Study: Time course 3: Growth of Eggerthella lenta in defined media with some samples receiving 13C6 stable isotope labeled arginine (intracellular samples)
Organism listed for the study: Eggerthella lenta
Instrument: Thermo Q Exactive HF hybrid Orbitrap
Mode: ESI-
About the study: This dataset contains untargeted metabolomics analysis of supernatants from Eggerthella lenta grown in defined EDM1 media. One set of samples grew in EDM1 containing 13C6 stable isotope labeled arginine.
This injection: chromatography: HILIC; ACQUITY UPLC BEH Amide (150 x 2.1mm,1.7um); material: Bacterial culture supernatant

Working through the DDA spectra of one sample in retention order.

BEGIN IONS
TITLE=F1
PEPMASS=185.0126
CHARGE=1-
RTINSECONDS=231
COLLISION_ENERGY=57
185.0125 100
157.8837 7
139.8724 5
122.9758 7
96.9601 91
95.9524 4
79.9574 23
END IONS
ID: Likely formula C4H10O6S ([M-H]-, ion C4H9O6S-). Likely class: Organic sulfuric acids and derivatives.
Peaks: 96.9601 HO4S- (C4H8O2 lost); 122.9758 C2H3O4S- (C2H6O2 lost); 185.0125 precursor
Possible structures for C4H10O6S [M-H]- (probability): 2-(2-hydroxyethoxy)ethyl hydrogen sulfate, O=S(=O)(O)OCCOCCO (in silico) (0.20); something else (0.80)

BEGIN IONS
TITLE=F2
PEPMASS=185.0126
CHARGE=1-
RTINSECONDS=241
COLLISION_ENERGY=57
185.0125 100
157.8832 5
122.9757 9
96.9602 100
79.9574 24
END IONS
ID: Likely formula C4H10O6S ([M-H]-, ion C4H9O6S-). Likely class: Organic sulfuric acids and derivatives.
Peaks: 96.9602 HO4S- (C4H8O2 lost); 122.9757 C2H3O4S- (C2H6O2 lost); 185.0125 precursor
Possible structures for C4H10O6S [M-H]- (probability): 2-(2-hydroxyethoxy)ethyl hydrogen sulfate, O=S(=O)(O)OCCOCCO (in silico) (0.20); something else (0.80)

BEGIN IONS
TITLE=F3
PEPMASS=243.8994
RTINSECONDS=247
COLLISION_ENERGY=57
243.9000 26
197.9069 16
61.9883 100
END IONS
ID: No annotation.

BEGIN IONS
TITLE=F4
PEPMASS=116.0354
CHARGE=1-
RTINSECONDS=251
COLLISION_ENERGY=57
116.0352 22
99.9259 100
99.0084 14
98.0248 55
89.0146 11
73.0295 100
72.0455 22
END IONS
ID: Composition C4H6NO3-; not identified further.
Peaks: 72.0455 C3H6NO- (CO2 lost); 73.0295 C3H5O2- (HNCO lost); 98.0248 C4H4NO2- (H2O lost); 99.0084 C4H3O3- (NH3 lost); 116.0352 precursor

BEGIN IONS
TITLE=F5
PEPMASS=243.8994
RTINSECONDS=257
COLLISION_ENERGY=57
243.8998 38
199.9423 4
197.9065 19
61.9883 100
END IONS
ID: Unknown.

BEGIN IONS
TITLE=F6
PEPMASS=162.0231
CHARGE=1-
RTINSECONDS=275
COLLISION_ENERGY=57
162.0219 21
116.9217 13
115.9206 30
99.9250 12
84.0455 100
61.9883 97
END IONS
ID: Composition C5H8NO3S-; not identified further. Likely class: Carboxylic acids and derivatives.
Peaks: 84.0455 C4H6NO- (CH2O2S lost); 162.0219 precursor

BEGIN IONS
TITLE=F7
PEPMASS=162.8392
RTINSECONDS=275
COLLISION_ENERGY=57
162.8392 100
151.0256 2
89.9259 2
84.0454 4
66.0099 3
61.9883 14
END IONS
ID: Not annotated.

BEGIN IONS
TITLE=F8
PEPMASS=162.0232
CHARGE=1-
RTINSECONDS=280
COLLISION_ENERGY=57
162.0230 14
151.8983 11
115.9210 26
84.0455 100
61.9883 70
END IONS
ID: Composition C5H8NO3S-; not identified further. Likely class: Carboxylic acids and derivatives.
Peaks: 84.0455 C4H6NO- (CH2O2S lost); 162.0230 precursor
